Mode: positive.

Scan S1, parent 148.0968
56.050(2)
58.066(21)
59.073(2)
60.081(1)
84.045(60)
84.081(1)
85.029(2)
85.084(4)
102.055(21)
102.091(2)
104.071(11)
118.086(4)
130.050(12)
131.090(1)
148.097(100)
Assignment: The ion is C6H14NO3+. RT 19 s.
Fragment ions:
- 148.097: C6H14NO3+ (precursor)
- 118.086: C5H12NO2+
- 104.071: C4H10NO2+
- 102.055: C4H8NO2+
- 84.045: C4H6NO+
- 58.066: C3H8N+

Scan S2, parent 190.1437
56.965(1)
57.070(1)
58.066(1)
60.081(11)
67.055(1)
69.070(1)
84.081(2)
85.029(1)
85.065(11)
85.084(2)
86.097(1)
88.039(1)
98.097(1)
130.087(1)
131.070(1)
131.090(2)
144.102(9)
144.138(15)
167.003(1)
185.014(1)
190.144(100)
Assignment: The ion is C9H20NO3+. RT 22 s.
Fragment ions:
- 190.144: C9H20NO3+ (precursor)
- 144.138: C8H18NO+
- 144.102: C7H14NO2+
- 131.070: C6H11O3+
- 130.087: C6H12NO2+
- 98.097: C6H12N+
- 88.039: C3H6NO2+
- 85.065: C5H9O+
- 85.029: C4H5O2+
- 84.081: C5H10N+
- 69.070: C5H9+
- 67.055: C5H7+
- 60.081: C3H10N+
- 58.066: C3H8N+

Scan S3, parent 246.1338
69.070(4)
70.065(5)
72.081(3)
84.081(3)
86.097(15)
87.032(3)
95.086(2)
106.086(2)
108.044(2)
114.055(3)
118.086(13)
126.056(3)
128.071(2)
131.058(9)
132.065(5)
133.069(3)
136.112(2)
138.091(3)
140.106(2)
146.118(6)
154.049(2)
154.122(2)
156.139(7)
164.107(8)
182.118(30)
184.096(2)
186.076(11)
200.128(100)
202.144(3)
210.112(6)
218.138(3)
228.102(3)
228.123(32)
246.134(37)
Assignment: The ion is C11H20NO5+. Class: Carboxylic acids and derivatives. RT 27 s.
Fragment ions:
- 246.134: C11H20NO5+ (precursor)
- 228.123: C11H18NO4+
- 210.112: C11H16NO3+
- 200.128: C10H18NO3+
- 186.076: C8H12NO4+
- 182.118: C10H16NO2+
- 164.107: C10H14NO+
- 156.139: C9H18NO+
- 146.118: C7H16NO2+
- 132.065: C5H10NO3+
- 118.086: C5H12NO2+
- 86.097: C5H12N+
- 70.065: C4H8N+

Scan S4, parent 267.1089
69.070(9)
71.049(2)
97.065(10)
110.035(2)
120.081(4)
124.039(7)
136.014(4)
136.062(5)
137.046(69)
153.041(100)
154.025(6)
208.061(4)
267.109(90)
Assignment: Ion formula probably C11H15N4O4+. RT 31 s.
Fragment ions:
- 267.109: C11H15N4O4+ (precursor)
- 208.061: C10H10NO4+
- 154.025: C5H4N3O3+
- 153.041: C5H5N4O2+
- 137.046: C5H5N4O+
- 124.039: C6H6NO2+
- 97.065: C6H9O+
- 69.070: C5H9+

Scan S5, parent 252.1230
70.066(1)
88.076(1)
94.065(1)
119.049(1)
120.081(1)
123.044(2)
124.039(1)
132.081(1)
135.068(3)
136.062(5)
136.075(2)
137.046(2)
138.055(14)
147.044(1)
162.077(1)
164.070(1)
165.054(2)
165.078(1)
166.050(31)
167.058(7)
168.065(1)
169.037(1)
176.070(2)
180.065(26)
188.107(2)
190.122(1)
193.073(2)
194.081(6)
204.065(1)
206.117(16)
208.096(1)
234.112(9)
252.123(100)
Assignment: C13H18NO4+; most likely C13H17NO4 as [M+H]+. No structure assigned. RT 31 s.
Fragment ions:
- 252.123: C13H18NO4+ (precursor)
- 234.112: C13H16NO3+
- 206.117: C12H16NO2+
- 194.081: C10H12NO3+
- 188.107: C12H14NO+
- 180.065: C9H10NO3+
- 176.070: C10H10NO2+
- 168.065: C8H10NO3+
- 167.058: C8H9NO3+•
- 166.050: C8H8NO3+
- 165.054: C9H9O3+
- 138.055: C7H8NO2+
- 136.075: C8H10NO+
- 123.044: C7H7O2+
Ranked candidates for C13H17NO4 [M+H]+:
- 0.23 cladosporiumin E, CC(C)=C1NC(=O)C(=C(O)C=CCC(C)O)C1=O
- 0.18 Cladosporiumin K, CC(C)=C1NC(=O)C2=C1OC(CC(C)O)CC2=O
- 0.59 something else

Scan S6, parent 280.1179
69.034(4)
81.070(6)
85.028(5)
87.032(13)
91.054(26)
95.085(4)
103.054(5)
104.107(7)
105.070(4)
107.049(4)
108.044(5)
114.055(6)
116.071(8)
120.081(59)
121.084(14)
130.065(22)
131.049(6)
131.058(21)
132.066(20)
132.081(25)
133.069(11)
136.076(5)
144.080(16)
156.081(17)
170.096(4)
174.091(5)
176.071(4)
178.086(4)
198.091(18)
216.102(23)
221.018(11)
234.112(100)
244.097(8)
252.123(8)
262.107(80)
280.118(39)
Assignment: The ion is C14H18NO5+. Class: Carboxylic acids and derivatives. RT 32 s.
Fragment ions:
- 280.118: C14H18NO5+ (precursor)
- 262.107: C14H16NO4+
- 252.123: C13H18NO4+
- 244.097: C14H14NO3+
- 234.112: C13H16NO3+
- 216.102: C13H14NO2+
- 198.091: C13H12NO+
- 178.086: C10H12NO2+
- 176.071: C10H10NO2+
- 174.091: C11H12NO+
- 170.096: C12H12N+
- 156.081: C11H10N+
- 144.080: C10H10N+
- 136.076: C8H10NO+
- 132.081: C9H10N+
- 132.066: C5H10NO3+
- 131.049: C9H7O+
- 130.065: C9H8N+
- 120.081: C8H10N+
- 116.071: C5H10NO2+
- 114.055: C5H8NO2+
- 108.044: C6H6NO+
- 105.070: C8H9+
- 103.054: C8H7+
- 95.085: C7H11+
- 91.054: C7H7+
- 85.028: C4H5O2+
- 81.070: C6H9+
Ranked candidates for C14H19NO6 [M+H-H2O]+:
- 0.27 O=C(O)C(Cc1ccccc1)NCC(=O)C(O)C(O)CO
- 0.11 O=C(O)C(Cc1ccccc1)NCC1(O)OCC(O)C1O
- 0.62 something else

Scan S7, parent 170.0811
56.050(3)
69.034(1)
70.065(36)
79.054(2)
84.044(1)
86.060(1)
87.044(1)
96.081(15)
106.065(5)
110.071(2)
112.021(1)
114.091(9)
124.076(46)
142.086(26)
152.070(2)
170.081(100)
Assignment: The ion is C8H12NO3+. RT 33 s.
Fragment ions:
- 170.081: C8H12NO3+ (precursor)
- 142.086: C7H12NO2+
- 124.076: C7H10NO+
- 114.091: C6H12NO+
- 106.065: C7H8N+
- 96.081: C6H10N+
- 70.065: C4H8N+
- 56.050: C3H6N+
Ranked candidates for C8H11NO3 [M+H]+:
- 0.13 CC1OC(=O)C2CCCN2C1=O
- 0.87 something else

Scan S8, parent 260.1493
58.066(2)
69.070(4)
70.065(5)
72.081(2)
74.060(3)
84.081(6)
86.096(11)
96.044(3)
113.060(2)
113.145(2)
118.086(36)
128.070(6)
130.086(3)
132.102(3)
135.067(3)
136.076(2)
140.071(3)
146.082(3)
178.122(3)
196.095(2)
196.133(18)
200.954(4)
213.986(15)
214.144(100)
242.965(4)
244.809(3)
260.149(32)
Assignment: C12H22NO5+; most likely C12H21NO5 as [M+H]+. No structure assigned. Class: Carboxylic acids and derivatives. RT 35 s.
Fragment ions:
- 260.149: C12H22NO5+ (precursor)
- 214.144: C11H20NO3+
- 196.133: C11H18NO2+
- 128.070: C6H10NO2+
- 118.086: C5H12NO2+
- 86.096: C5H12N+
- 84.081: C5H10N+
- 70.065: C4H8N+

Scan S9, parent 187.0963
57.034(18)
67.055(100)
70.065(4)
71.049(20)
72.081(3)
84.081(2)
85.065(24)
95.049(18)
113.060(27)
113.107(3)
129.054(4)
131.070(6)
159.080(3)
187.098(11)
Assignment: The ion is C9H15O4+. RT 36 s.
Fragment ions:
- 187.098: C9H15O4+ (precursor)
- 131.070: C6H11O3+
- 129.054: C6H9O3+
- 113.060: C6H9O2+
- 95.049: C6H7O+
- 85.065: C5H9O+
- 71.049: C4H7O+
- 67.055: C5H7+
- 57.034: C3H5O+

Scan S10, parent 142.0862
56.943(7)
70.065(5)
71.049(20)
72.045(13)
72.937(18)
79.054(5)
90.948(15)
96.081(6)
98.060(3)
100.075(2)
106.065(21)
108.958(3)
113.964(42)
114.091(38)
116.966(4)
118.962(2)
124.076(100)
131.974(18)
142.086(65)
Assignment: The ion is C7H12NO2+. RT 37 s.
Fragment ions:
- 142.086: C7H12NO2+ (precursor)
- 124.076: C7H10NO+
- 114.091: C6H12NO+
- 106.065: C7H8N+
- 96.081: C6H10N+
- 79.054: C6H7+
- 72.045: C3H6NO+
- 71.049: C4H7O+
- 70.065: C4H8N+

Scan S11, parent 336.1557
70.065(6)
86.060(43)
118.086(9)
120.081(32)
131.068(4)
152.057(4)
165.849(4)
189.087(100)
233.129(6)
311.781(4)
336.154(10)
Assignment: C16H22N3O5+; most likely C16H21N3O5 as [M+H]+. No structure assigned. Class: Carboxylic acids and derivatives. RT 38 s.
Fragment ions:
- 336.154: C16H22N3O5+ (precursor)
- 233.129: C13H17N2O2+
- 189.087: C7H13N2O4+
- 120.081: C8H10N+
- 118.086: C5H12NO2+
- 86.060: C4H8NO+
- 70.065: C4H8N+
Ranked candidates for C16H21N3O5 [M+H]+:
- 0.22 NC(Cc1ccccc1)C(=O)N1CC(O)CC1C(=O)NCC(=O)O (in silico)
- 0.78 something else

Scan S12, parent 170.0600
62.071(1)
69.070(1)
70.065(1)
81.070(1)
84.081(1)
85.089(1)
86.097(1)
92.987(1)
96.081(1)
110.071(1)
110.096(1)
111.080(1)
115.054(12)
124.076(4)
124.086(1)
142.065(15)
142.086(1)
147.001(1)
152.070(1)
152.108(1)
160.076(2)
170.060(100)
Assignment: The ion is C11H8NO+. RT 51 s.
Fragment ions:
- 170.060: C11H8NO+ (precursor)
- 142.065: C10H8N+
- 115.054: C9H7+

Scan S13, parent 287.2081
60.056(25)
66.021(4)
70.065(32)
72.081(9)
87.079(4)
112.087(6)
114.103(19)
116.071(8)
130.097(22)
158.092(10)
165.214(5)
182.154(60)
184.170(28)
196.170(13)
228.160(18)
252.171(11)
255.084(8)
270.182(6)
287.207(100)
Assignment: C13H27N4O3+; most likely C13H26N4O3 as [M+H]+. No structure assigned. Class: Carboxylic acids and derivatives. RT 58 s.
Fragment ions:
- 287.207: C13H27N4O3+ (precursor)
- 270.182: C13H24N3O3+
- 252.171: C13H22N3O2+
- 228.160: C12H22NO3+
- 196.170: C12H22NO+
- 184.170: C11H22NO+
- 182.154: C11H20NO+
- 158.092: C6H12N3O2+
- 130.097: C5H12N3O+
- 116.071: C5H10NO2+
- 114.103: C5H12N3+
- 112.087: C5H10N3+
- 72.081: C4H10N+
- 70.065: C4H8N+

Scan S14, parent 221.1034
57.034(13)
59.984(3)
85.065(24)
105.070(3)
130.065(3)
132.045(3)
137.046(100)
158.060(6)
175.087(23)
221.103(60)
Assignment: Ion formula probably C10H13N4O2+. Class: Imidazopyrimidines. RT 59 s.
Fragment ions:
- 221.103: C10H13N4O2+ (precursor)
- 137.046: C5H5N4O+
- 85.065: C5H9O+
- 57.034: C3H5O+

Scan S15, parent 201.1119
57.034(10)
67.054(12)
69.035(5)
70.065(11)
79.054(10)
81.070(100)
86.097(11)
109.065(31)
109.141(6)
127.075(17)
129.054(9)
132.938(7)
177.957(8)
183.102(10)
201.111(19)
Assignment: Precursor ion composition C10H17O4+; no structure assigned. RT 62 s.
Fragment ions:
- 201.111: C10H17O4+ (precursor)
- 183.102: C10H15O3+
- 129.054: C6H9O3+
- 127.075: C7H11O2+
- 109.065: C7H9O+
- 81.070: C6H9+
- 79.054: C6H7+
- 67.054: C5H7+
- 57.034: C3H5O+

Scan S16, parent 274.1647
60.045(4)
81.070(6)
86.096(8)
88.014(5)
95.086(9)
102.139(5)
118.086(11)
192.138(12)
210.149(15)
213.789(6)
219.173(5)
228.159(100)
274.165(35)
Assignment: C13H24NO5+; most likely C13H23NO5 as [M+H]+. No structure assigned. Class: Carboxylic acids and derivatives. RT 65 s.
Fragment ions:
- 274.165: C13H24NO5+ (precursor)
- 228.159: C12H22NO3+
- 210.149: C12H20NO2+
- 192.138: C12H18NO+
- 118.086: C5H12NO2+
- 95.086: C7H11+
- 86.096: C5H12N+
- 81.070: C6H9+

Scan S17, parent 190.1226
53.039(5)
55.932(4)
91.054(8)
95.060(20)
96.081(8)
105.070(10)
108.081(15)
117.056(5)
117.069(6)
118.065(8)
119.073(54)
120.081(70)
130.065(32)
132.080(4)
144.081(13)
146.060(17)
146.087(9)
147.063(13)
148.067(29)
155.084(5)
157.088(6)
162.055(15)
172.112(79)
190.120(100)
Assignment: No confident match or formula. RT 70 s.

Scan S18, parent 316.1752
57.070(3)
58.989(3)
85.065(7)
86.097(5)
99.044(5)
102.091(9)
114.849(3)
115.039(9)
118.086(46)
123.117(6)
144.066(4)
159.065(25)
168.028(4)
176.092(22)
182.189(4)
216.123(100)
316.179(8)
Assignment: Ion formula probably C15H26NO6+. Another ion of the same compound would help confirm this. RT 78 s.
Fragment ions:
- 316.179: C15H26NO6+ (precursor)
- 216.123: C10H18NO4+
- 176.092: C7H14NO4+
- 159.065: C7H11O4+
- 123.117: C9H15+
- 118.086: C5H12NO2+
- 115.039: C5H7O3+
- 102.091: C5H12NO+
- 99.044: C5H7O2+
- 86.097: C5H12N+
- 85.065: C5H9O+

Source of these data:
Source given for the study: environmental samples
Instrument: Q Exactive
Method: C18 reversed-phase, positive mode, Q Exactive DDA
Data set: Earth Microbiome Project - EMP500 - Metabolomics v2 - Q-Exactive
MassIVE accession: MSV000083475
